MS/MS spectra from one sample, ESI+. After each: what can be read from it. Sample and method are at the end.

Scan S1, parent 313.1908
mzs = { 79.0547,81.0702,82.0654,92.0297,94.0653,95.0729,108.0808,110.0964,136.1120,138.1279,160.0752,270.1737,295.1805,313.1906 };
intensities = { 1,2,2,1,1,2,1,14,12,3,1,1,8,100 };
ann = ["C6H7+","C6H9+","C5H8N+","","C6H8N+","","C7H10N+","C7H12N+","C9H14N+ loss of C10H11NO2","C9H16N+ loss of C10H9NO2","C10H10NO+ loss of C9H15NO","","C19H23N2O+ loss of H2O","C19H25N2O2+ precursor"]
Call: The ion is C19H25N2O2+.

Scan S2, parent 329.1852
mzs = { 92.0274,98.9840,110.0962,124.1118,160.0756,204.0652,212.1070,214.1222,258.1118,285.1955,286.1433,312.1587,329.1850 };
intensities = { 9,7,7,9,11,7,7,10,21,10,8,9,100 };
ann = ["","","C7H12N+","C8H14N+","C10H10NO+ loss of C9H15NO2","C11H10NO3+ loss of C8H15N","C14H14NO+ loss of C5H11NO2","C14H16NO+ loss of C5H9NO2","C15H16NO3+ loss of C4H9N","C18H25N2O+ loss of CO2","C17H20NO3+ loss of C2H5N","C19H22NO3+ loss of NH3","C19H25N2O3+ precursor"]
Call: Best ion formula, uncertain: C19H25N2O3+.

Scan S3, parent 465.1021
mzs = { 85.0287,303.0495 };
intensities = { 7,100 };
ann = ["C4H5O2+","C15H11O7+ loss of C6H10O5"]
Call: Putatively Hyperoside (C21H20O12, [M+H]+): O=c1c(OC2OC(CO)C(O)C(O)C2O)c(-c2ccc(O)c(O)c2)oc2cc(O)cc(O)c12 The spectrum does not separate it from Isoquercitroside (O=c1c(OC2OC(C(O)CO)C(O)C2O)c(-c2ccc(O)c(O)c2)oc2cc(O)cc(O)c12). (Phenylpropanoids and polyketides / Flavonoids).

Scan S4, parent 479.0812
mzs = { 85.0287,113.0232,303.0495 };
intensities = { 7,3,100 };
ann = ["C4H5O2+","C5H5O3+","C15H11O7+ loss of C6H8O6"]
Call: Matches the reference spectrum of Quercetin-3-O-glucuronide. Formula C21H18O13, ion [M+H]+, structure Oc1ccc(-c2oc3cc(O)cc(O)c3c(=O)c2OC2OC(C(=O)O)C(O)C(O)C2O)cc1O. Regioisomers cannot be ruled out by MS2. (Flavonoids).

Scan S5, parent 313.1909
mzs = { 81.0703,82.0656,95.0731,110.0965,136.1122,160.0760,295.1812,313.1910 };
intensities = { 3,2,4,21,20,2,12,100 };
ann = ["C6H9+","C5H8N+","","C7H12N+","C9H14N+ loss of C10H11NO2","C10H10NO+ loss of C9H15NO","C19H23N2O+ loss of H2O","C19H25N2O2+ precursor"]
Call: The ion is C19H25N2O2+.

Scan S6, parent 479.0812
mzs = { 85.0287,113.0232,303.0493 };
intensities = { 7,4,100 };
ann = ["C4H5O2+","C5H5O3+","C15H11O7+ loss of C6H8O6"]
Call: Neutral formula C21H18O13 ([M+H]+); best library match Quercetin-3-O-glucuronide, SMILES O=C(O)C1OC(Oc2c(-c3ccc(O)c(O)c3)oc3cc(O)cc(O)c3c2=O)C(O)C(O)C1O. A positional isomer or stereoisomer could give the same spectrum. Belongs to Phenylpropanoids and polyketides / Flavonoids.

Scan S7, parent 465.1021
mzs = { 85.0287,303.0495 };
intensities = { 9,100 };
ann = ["C4H5O2+","C15H11O7+ loss of C6H10O5"]
Call: C21H20O12, seen as [M+H]+. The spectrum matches Hyperoside, C1(O)C(Oc2c(-c3ccc(O)c(O)c3)oc3cc(O)cc(O)c3c2=O)OC(CO)C(O)C1O (MSI level 2). The spectrum does not separate it from Isoquercitroside (O=c1c(OC2OC(C(O)CO)C(O)C2O)c(-c2ccc(O)c(O)c2)oc2cc(O)cc(O)c12). Class: Phenylpropanoids and polyketides / Flavonoids.

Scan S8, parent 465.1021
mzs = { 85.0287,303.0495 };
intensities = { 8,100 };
ann = ["C4H5O2+","C15H11O7+ loss of C6H10O5"]
Call: Putatively Hyperoside (C21H20O12, [M+H]+): O=c1c(OC2OC(CO)C(O)C(O)C2O)c(-c2ccc(O)c(O)c2)oc2cc(O)cc(O)c12 The spectrum does not separate it from Isoquercitroside (O=c1c(OC2OC(C(O)CO)C(O)C2O)c(-c2ccc(O)c(O)c2)oc2cc(O)cc(O)c12). (Phenylpropanoids and polyketides > Flavonoids).

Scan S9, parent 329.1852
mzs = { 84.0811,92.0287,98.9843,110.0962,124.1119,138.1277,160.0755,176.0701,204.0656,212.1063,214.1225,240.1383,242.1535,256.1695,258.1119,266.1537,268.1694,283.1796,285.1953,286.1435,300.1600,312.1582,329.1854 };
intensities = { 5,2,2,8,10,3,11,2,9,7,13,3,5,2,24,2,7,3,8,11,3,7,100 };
ann = ["C5H10N+","","","C7H12N+","C8H14N+","C9H16N+ loss of C10H9NO3","C10H10NO+ loss of C9H15NO2","C10H10NO2+ loss of C9H15NO","C11H10NO3+ loss of C8H15N","C14H14NO+ loss of C5H11NO2","C14H16NO+ loss of C5H9NO2","C16H18NO+ loss of C3H7NO2","C16H20NO+ loss of C3H5NO2","C17H22NO+ loss of C2H3NO2","C15H16NO3+ loss of C4H9N","C18H20NO+ loss of CH5NO2","C18H22NO+ loss of CH3NO2","C18H23N2O+ loss of CH2O2","C18H25N2O+ loss of CO2","C17H20NO3+ loss of C2H5N","C18H22NO3+ loss of CH3N","","C19H25N2O3+ precursor"]
Call: Best ion formula, uncertain: C19H25N2O3+.

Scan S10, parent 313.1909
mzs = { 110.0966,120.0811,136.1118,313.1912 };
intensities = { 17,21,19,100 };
ann = ["C7H12N+","C8H10N+ loss of C11H15NO2","C9H14N+ loss of C10H11NO2","C19H25N2O2+ precursor"]
Call: The ion is C19H25N2O2+.

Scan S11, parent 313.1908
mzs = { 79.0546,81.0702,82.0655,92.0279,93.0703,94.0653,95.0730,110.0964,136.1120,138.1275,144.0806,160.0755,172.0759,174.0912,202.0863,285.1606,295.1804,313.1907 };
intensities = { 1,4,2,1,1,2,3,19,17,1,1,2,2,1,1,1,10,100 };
ann = ["C6H7+","C6H9+","C5H8N+","","C7H9+","C6H8N+","","C7H12N+","C9H14N+ loss of C10H11NO2","C9H16N+ loss of C10H9NO2","C10H10N+ loss of C9H15NO2","C10H10NO+ loss of C9H15NO","C11H10NO+ loss of C8H15NO","C11H12NO+ loss of C8H13NO","C12H12NO2+ loss of C7H13N","C17H21N2O2+ loss of C2H4","C19H23N2O+ loss of H2O","C19H25N2O2+ precursor"]
Call: The ion is C19H25N2O2+.

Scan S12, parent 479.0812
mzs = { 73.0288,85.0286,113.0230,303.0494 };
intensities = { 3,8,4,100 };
ann = ["C3H5O2+","C4H5O2+","C5H5O3+","C15H11O7+ loss of C6H8O6"]
Call: Putatively Quercetin-3-O-glucuronide (C21H18O13, [M+H]+): O=C(O)C1OC(Oc2c(-c3ccc(O)c(O)c3)oc3cc(O)cc(O)c3c2=O)C(O)C(O)C1O A positional isomer or stereoisomer could give the same spectrum. Compound class: Phenylpropanoids and polyketides > Flavonoids.

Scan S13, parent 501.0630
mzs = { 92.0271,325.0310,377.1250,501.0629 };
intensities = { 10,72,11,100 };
ann = ["","C15H10NaO7+ loss of C6H8O6","","C21H18NaO13+ precursor"]
Call: The ion is C21H18NaO13+. Likely class: Flavonoids. Another ion of the same compound would help confirm this.

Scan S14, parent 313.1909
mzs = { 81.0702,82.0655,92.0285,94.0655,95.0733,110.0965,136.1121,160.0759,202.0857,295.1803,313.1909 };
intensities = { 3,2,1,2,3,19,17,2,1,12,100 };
ann = ["C6H9+","C5H8N+","","C6H8N+","","C7H12N+","C9H14N+ loss of C10H11NO2","C10H10NO+ loss of C9H15NO","C12H12NO2+ loss of C7H13N","C19H23N2O+ loss of H2O","C19H25N2O2+ precursor"]
Call: The ion is C19H25N2O2+.

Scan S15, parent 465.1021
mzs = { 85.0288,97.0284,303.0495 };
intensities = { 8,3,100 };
ann = ["C4H5O2+","C5H5O2+","C15H11O7+ loss of C6H10O5"]
Call: [M+H]+ of Hyperoside (C21H20O12); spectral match. O=c1c(OC2OC(CO)C(O)C(O)C2O)c(-c2ccc(O)c(O)c2)oc2cc(O)cc(O)c12 Could also be Isoquercitroside (O=c1c(OC2OC(C(O)CO)C(O)C2O)c(-c2ccc(O)c(O)c2)oc2cc(O)cc(O)c12). Compound class: Flavonoids.

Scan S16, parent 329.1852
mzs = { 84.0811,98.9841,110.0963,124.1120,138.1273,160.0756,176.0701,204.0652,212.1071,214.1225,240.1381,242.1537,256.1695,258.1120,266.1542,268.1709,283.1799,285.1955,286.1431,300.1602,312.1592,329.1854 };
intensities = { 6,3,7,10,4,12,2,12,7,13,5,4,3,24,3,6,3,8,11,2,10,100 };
ann = ["C5H10N+","","C7H12N+","C8H14N+","C9H16N+ loss of C10H9NO3","C10H10NO+ loss of C9H15NO2","C10H10NO2+ loss of C9H15NO","C11H10NO3+ loss of C8H15N","C14H14NO+ loss of C5H11NO2","C14H16NO+ loss of C5H9NO2","C16H18NO+ loss of C3H7NO2","C16H20NO+ loss of C3H5NO2","C17H22NO+ loss of C2H3NO2","C15H16NO3+ loss of C4H9N","C18H20NO+ loss of CH5NO2","","C18H23N2O+ loss of CH2O2","C18H25N2O+ loss of CO2","C17H20NO3+ loss of C2H5N","C18H22NO3+ loss of CH3N","C19H22NO3+ loss of NH3","C19H25N2O3+ precursor"]
Call: Best ion formula, uncertain: C19H25N2O3+.

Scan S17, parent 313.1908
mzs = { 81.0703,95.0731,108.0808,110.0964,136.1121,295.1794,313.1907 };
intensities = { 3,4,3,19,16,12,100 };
ann = ["C6H9+","","C7H10N+","C7H12N+","C9H14N+ loss of C10H11NO2","","C19H25N2O2+ precursor"]
Call: The ion is C19H25N2O2+.

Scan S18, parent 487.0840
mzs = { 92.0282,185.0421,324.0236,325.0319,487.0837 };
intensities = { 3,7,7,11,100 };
ann = ["","C6H10NaO5+","C15H9NaO7+•","C15H10NaO7+ loss of C6H10O5","C21H20NaO12+ precursor"]
Call: [M+Na]+ of C21H20O12: Hyperoside, O=c1c(OC2OC(CO)C(O)C(O)C2O)c(-c2ccc(O)c(O)c2)oc2cc(O)cc(O)c12, or an isomer much like it. Likely class: Flavonoids.
Structure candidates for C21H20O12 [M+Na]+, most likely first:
  Hyperoside, O=c1c(OC2OC(CO)C(O)C(O)C2O)c(-c2ccc(O)c(O)c2)oc2cc(O)cc(O)c12, p=0.26
  Isoquercitroside, O=c1c(OC2OC(C(O)CO)C(O)C2O)c(-c2ccc(O)c(O)c2)oc2cc(O)cc(O)c12, p=0.13
  O=c1c(OC2OC(CO)C(O)C(O)C2O)c(-c2cc(O)cc(O)c2)oc2cc(O)cc(O)c12, p=0.04
  something else, p=0.57

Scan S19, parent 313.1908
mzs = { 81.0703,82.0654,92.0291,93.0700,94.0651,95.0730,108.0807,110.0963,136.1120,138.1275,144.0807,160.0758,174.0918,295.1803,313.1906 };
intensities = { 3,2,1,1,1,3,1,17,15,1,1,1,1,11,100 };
ann = ["C6H9+","C5H8N+","","C7H9+","C6H8N+","","C7H10N+","C7H12N+","C9H14N+ loss of C10H11NO2","C9H16N+ loss of C10H9NO2","C10H10N+ loss of C9H15NO2","C10H10NO+ loss of C9H15NO","C11H12NO+ loss of C8H13NO","C19H23N2O+ loss of H2O","C19H25N2O2+ precursor"]
Call: The ion is C19H25N2O2+.

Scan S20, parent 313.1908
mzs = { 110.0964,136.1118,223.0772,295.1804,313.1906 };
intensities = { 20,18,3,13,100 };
ann = ["C7H12N+","C9H14N+ loss of C10H11NO2","","C19H23N2O+ loss of H2O","C19H25N2O2+ precursor"]
Call: The ion is C19H25N2O2+.

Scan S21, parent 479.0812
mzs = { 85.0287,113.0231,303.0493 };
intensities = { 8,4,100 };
ann = ["C4H5O2+","C5H5O3+","C15H11O7+ loss of C6H8O6"]
Call: [M+H]+ of Quercetin-3-O-glucuronide (C21H18O13); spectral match. O=C(O)C1OC(Oc2c(-c3ccc(O)c(O)c3)oc3cc(O)cc(O)c3c2=O)C(O)C(O)C1O No standard was run, so an isomer is possible. Belongs to Phenylpropanoids and polyketides > Flavonoids.

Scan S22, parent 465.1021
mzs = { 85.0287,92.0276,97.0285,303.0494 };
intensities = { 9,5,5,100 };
ann = ["C4H5O2+","","C5H5O2+","C15H11O7+ loss of C6H10O5"]
Call: The ion is C21H21O12+. Likely class: Flavonoids.
